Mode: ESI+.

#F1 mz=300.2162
81.070 11 C6H9+
83.085 5 C6H11+
84.045 5 C4H6NO+
85.029 5 C4H5O2+
86.096 100 C5H12N+
123.117 22 C9H15+
129.065 4
130.050 18 C5H8NO3+
132.102 50 C6H14NO2+
133.101 7 C10H13+
187.133 7 C10H19O3+
254.211 24 C15H28NO2+
Call: C16H30NO4+; most likely C16H29NO4 as [M+H]+. No structure assigned. Class: Carboxylic acids and derivatives. (p = 0.97). Retention time: 4.4 min.

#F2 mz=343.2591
85.028 9 C4H5O2+
162.112 100 C7H16NO3+
182.154 22 C11H20NO+
200.164 4 C11H22NO2+
284.185 23 C15H26NO4+
343.259 9 precursor
Call: Tentative composition C18H35N2O4+. (p = 0.51). Retention time: 4.4 min.

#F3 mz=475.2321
85.029 5 C4H5O2+
109.101 4 C8H13+
145.101 10 C11H13+
157.101 10 C12H13+
171.117 100 C13H15+
172.120 4
183.117 8 C14H15+
253.194 12 C19H25+
299.200 28 C20H27O2+
300.159 5
Call: C26H35O8+; most likely C26H34O8 as [M+H]+. No structure assigned. (p = 0.90). Retention time: 4.4 min.

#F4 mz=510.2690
69.070 4 C5H9+
85.028 5 C4H5O2+
95.086 4 C7H11+
109.101 11 C8H13+
141.018 8 C6H5O4+
145.101 5 C11H13+
171.117 16 C13H15+
175.113 4 C12H15O+
189.127 100 C13H17O+
253.195 49 C19H25+
271.205 91 C19H27O+
299.200 67 C20H27O2+
300.205 10
334.238 5 C20H32NO3+
Call: C26H40NO9+; most likely C26H36O9 as [M+NH4]+. No structure assigned. Class: Prenol lipids. (p = 0.96). Retention time: 4.4 min.

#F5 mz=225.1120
69.070 7 C5H9+
81.033 18 C5H5O+
81.070 9 C6H9+
83.086 7 C6H11+
84.960 7
95.086 12 C7H11+
109.101 7 C8H13+
123.044 64 C7H7O2+
123.117 7 C9H15+
133.101 12 C10H13+
162.007 11
179.107 100 C11H15O2+
180.111 6
189.164 17
225.111 42 precursor
Call: C12H17O4+; most likely C12H16O4 as [M+H]+. No structure assigned. (p = 0.98). Retention time: 4.5 min.

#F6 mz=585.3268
213.164 5 C16H21+
245.153 5 C16H21O2+
337.252 5
355.263 100 C24H35O2+
356.267 10
357.279 8 C24H37O2+
373.274 31 C24H37O3+
Call: C30H49O11+; most likely C30H48O11 as [M+H]+. No structure assigned. Class: Steroids and steroid derivatives. (p = 0.71). Retention time: 4.5 min.
Candidates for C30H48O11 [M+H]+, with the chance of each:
- hyocholate 6-O-(beta-glucuronate), CC(CCC(=O)O)C1CCC2C3C(O)C(OC4OC(C(=O)O)C(O)C(O)C4O)C4CC(O)CCC4(C)C3CCC12C 8%
- CC(CCC(=O)O)C1CCC2C3C(OC4OC(C(=O)O)C(O)C(O)C4O)C(O)C4CC(O)CCC4(C)C3CCC12C 6%
- not listed 86%

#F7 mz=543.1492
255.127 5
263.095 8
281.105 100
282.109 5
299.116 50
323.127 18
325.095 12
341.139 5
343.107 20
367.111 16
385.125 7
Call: No annotation. Retention time: 4.5 min.

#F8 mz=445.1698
119.085 6 C9H11+
209.117 100 C12H17O3+
210.121 6
251.127 32 C14H19O4+
269.138 11 C14H21O5+
Call: C20H29O11+; most likely C20H28O11 as [M+H]+. No structure assigned. (p = 0.90). Retention time: 4.5 min.
Candidates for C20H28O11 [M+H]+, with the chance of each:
- CCCCCc1oc(CCC(=O)OC2OC(C(=O)O)C(O)C(O)C2O)c(C(=O)O)c1C (in silico) 11%
- not listed 89%

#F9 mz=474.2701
69.070 19 C5H9+
81.070 82 C6H9+
93.070 43 C7H9+
95.086 53 C7H11+
105.070 21 C8H9+
107.086 74 C8H11+
109.101 47 C8H13+
119.085 28 C9H11+
121.101 98 C9H13+
123.117 38 C9H15+
127.075 21 C7H11O2+
133.101 19 C10H13+
135.117 56 C10H15+
147.117 30 C11H15+
149.132 100 C11H17+
163.113 11 C11H15O+
163.148 21 C12H19+
175.112 22 C12H15O+
181.122 21 C11H17O2+
203.181 18
227.178 11
263.200 50 C17H27O2+
Call: C23H40NO9+; most likely C23H36O9 as [M+NH4]+. No structure assigned. (p = 0.95). Retention time: 4.6 min.

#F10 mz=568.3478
81.070 5
100.076 6
107.086 4 C8H11+
135.117 5 C10H15+
211.149 5 C16H19+
215.179 6 C16H23+
229.159 5 C16H21O+
321.258 14
339.269 30 C24H35O+
356.295 100 C24H38NO+
357.299 12
374.306 6
392.318 4
Call: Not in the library, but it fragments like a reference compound (CC(CCC(=O)O)C1CCC2C3CCC4CC(OC5OC(C(=O)O)C(O)C(O)C5O)CCC4(C)C3CC(O)C12C) offset by -0.9840 = +HN -O. That gives C30H49NO9 ([M+H]+). Treat the relationship as a lead only. Retention time: 4.6 min.

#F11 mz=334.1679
55.018 9 C3H3O+
69.070 36 C5H9+
76.022 51 C2H6NS+
81.070 11 C6H9+
83.086 27 C6H11+
95.085 10 C7H11+
105.012 6
118.032 100 C4H8NOS+
123.116 7 C9H15+
130.050 25 C5H8NO3+
135.117 15 C10H15+
146.027 71 C5H8NO2S+
153.128 86 C10H17O+
202.106 8 C9H16NO4+
228.142 75 C12H22NOS+
232.929 12
246.151 9 C12H24NO2S+
250.939 8
252.141 10 C14H22NOS+
270.151 7
274.147 12 C13H24NO3S+
288.162 12 C14H26NO3S+
Call: C15H28NO5S+; most likely C15H27NO5S as [M+H]+. No structure assigned. Class: Carboxylic acids and derivatives. (p = 0.98). Retention time: 4.7 min.
Candidates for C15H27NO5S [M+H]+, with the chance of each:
- CCCCCCCC(CC(=O)O)SCC(NC(C)=O)C(=O)O (in silico) 11%
- CCCCCCCC(O)CC(=O)SCC(NC(C)=O)C(=O)O (in silico) 4%
- not listed 85%

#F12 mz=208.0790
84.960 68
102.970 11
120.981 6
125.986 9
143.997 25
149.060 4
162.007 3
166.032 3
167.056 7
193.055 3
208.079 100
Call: Not annotated. Retention time: 4.7 min.

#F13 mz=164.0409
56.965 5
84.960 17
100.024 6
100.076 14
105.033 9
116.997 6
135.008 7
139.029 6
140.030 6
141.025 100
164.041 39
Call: Unassigned. Retention time: 4.7 min.

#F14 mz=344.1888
55.055 9 C4H7+
57.070 10 C4H9+
67.055 27 C5H7+
79.054 17 C6H7+
81.070 47 C6H9+
85.028 16 C4H5O2+
88.039 28 C3H6NO2+
93.070 40 C7H9+
95.085 35 C7H11+
105.033 34 C7H5O+
107.085 39 C8H11+
121.065 9 C8H9O+
121.101 41 C9H13+
123.117 16 C9H15+
135.080 9 C9H11O+
161.132 10 C12H17+
163.075 29 C10H11O2+
163.148 100 C12H19+
202.107 11 C9H16NO4+
205.159 11 C14H21O+
287.717 9
344.190 12 precursor
Call: Tentative composition C17H30NO4S+. (p = 0.88). Retention time: 4.7 min.

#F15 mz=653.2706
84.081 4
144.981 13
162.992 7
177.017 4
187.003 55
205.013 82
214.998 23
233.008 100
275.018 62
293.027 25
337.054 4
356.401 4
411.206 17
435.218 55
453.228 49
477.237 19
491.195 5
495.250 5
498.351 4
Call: No annotation. Retention time: 4.8 min.

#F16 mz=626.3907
81.070 16 C6H9+
97.065 25 C6H9O+
109.065 4 C7H9O+
109.101 15 C8H13+
123.117 5 C9H15+
141.018 27 C6H5O4+
177.127 14 C12H17O+
205.013 7
233.008 6
269.189 6
379.300 17
397.310 55 C27H41O2+
415.321 100 C27H43O3+
416.323 15
433.331 53 C27H45O4+
434.331 6
Call: C33H56NO10+; most likely C33H52O10 as [M+NH4]+. No structure assigned. Class: Steroids and steroid derivatives. (p = 0.90). Retention time: 4.8 min.

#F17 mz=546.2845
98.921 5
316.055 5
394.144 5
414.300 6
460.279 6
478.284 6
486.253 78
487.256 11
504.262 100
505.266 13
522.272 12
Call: Unknown. Retention time: 4.8 min.

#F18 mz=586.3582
135.117 7 C10H15+
141.018 14 C6H5O4+
147.117 6 C11H15+
149.132 5 C11H17+
161.132 6 C12H17+
175.148 6 C13H19+
195.138 5 C12H19O2+
201.164 6 C15H21+
215.180 7 C16H23+
247.169 5 C16H23O2+
275.200 5 C18H27O2+
321.257 4 C24H33+
339.268 9
357.279 100 C24H37O2+
358.283 11
Call: C30H52NO10+; most likely C30H48O10 as [M+NH4]+. No structure assigned. Class: Steroids and steroid derivatives. (p = 0.99). Retention time: 4.9 min.
Candidates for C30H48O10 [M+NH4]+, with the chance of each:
- CC(CCC(=O)O)C1CCC2C3C(O)CC4CC(OC5OC(C(=O)O)C(O)C(O)C5O)CCC4(C)C3CCC12C 14%
- chenodeoxycholoyl-24-O-(beta-glucuronate), CC(CCC(=O)OC1OC(C(=O)O)C(O)C(O)C1O)C1CCC2C3C(O)CC4CC(O)CCC4(C)C3CCC12C 11%
- hyodeoxycholate 6-O-(beta-glucuronate), CC(CCC(=O)O)C1CCC2C3CC(OC4OC(C(=O)O)C(O)C(O)C4O)C4CC(O)CCC4(C)C3CCC12C 6%
- deoxycholic acid 3-glucuronide, CC(CCC(=O)O)C1CCC2C3CCC4CC(OC5OC(C(=O)O)C(O)C(O)C5O)CCC4(C)C3CC(O)C12C 5%
- not listed 64%

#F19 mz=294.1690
86.115 5
116.926 6
133.065 51 C9H9O+
138.961 6
165.091 11 C10H13O2+
177.091 7 C11H13O2+
189.090 10
203.106 12 C13H15O2+
213.128 8 C15H17O+
215.107 24 C14H15O2+
217.122 8 C14H17O2+
225.042 7
231.139 83 C15H19O2+
241.122 31 C16H17O2+
259.133 64 C16H19O3+
277.142 100 C16H21O4+
Call: C16H24NO4+; most likely C16H20O4 as [M+NH4]+. No structure assigned. (p = 0.95). Retention time: 5.0 min.
Candidates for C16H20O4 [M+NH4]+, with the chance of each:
- CC1=C(C)C(=O)C(CCC2(C)CCC(=O)O2)=C(C)C1=O 24%
- CC(=CCC1=C(C)C(=O)C(C)=C(C)C1=O)CCC(=O)O 16%
- not listed 60%

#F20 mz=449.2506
102.957 4
126.029 6
133.065 4 C9H9O+
134.069 5
145.117 4
169.047 4 C6H10NaO4+
272.163 4
431.240 73 C23H36NaO6+
449.250 100 precursor
Call: C23H38NaO7+; most likely C23H38O7 as [M+Na]+. No structure assigned. (p = 0.93). Retention time: 5.1 min.
Candidates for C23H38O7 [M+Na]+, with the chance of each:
- CCCCCC(O)C=CC1C2CC(OO2)C1CC=CCCCC(=O)OCC(O)CO 10%
- 2-glyceryl-prostaglandin H2, CCCCCC(O)C=CC1C2CC(OO2)C1CC=CCCCC(=O)OC(CO)CO 7%
- Prostaglandin E2-1-glyceryl ester, CCCCCC(O)C=CC1C(O)CC(=O)C1CC=CCCCC(=O)OCC(O)CO 5%
- not listed 78%

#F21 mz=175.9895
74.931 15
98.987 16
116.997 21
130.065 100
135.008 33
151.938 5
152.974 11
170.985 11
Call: Unassigned. Retention time: 5.1 min.

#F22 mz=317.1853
72.081 9 C4H10N+
91.054 4 C7H7+
97.076 9 C5H9N2+
114.091 7 C6H12NO+
124.112 4 C8H14N+
125.071 9 C6H9N2O+
126.128 25 C8H16N+
131.086 4 C10H11+
144.081 6 C10H10N+
144.102 6 C7H14NO2+
146.096 12 C10H12N+
170.117 4 C9H16NO2+
172.112 53 C12H14N+
176.107 33 C11H14NO+
188.131 8
190.123 90 C12H16NO+
191.126 5
243.185 7 C16H23N2+
272.163 7 C17H22NO2+
289.190 95 C17H25N2O2+
290.194 6
317.185 100 precursor
Call: C18H25N2O3+; most likely C18H24N2O3 as [M+H]+. No structure assigned. (p = 0.73). Retention time: 5.1 min.

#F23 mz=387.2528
81.070 8 C6H9+
95.086 8 C7H11+
155.085 23 C12H11+
157.101 7 C12H13+
165.091 13 C10H13O2+
169.101 9 C13H13+
173.096 24 C12H13O+
183.117 19 C14H15+
197.133 13 C15H17+
209.133 8 C16H17+
210.141 8
229.108 8
293.188 4
311.200 36 C21H27O2+
333.220 8 C24H29O+
351.232 16 C24H31O2+
369.242 100 C24H33O3+
370.246 13
387.254 22 precursor
Call: Ion formula C24H35O4+; adduct and structure open. (p = 1.00). Retention time: 5.1 min.

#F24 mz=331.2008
57.070 7
98.984 4
130.065 7 C9H8N+ indolylmethyl (quinolinium)
146.060 16 C9H8NO+
149.059 16
159.092 49 C10H11N2+ tryptophan immonium
188.071 100 C11H10NO2+ from *C(Cc1c[nH]c2ccccc12)C(=O)O
205.097 29 C11H13N2O2+ from *NC(Cc1c[nH]c2ccccc12)C(=O)O
Call: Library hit: Trp-C8:0; C19H26N2O3; [M+H]+; CCCCCCCC(=O)NC(Cc1c[nH]c2ccccc12)C(=O)O. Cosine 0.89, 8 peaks. Retention time: 5.2 min.

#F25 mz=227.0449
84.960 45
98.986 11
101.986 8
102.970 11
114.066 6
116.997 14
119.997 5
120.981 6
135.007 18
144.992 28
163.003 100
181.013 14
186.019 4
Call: Unassigned. Retention time: 5.3 min.

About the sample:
Organism or sample type: Homo sapiens
Instrument: Q Exactive
This injection: method: C18 RP-UHPLC, positive mode, Q Exactive; material: urine
Project: IIN - Seed Urine Data
Keywords: Urine, Diabetes, Human
MassIVE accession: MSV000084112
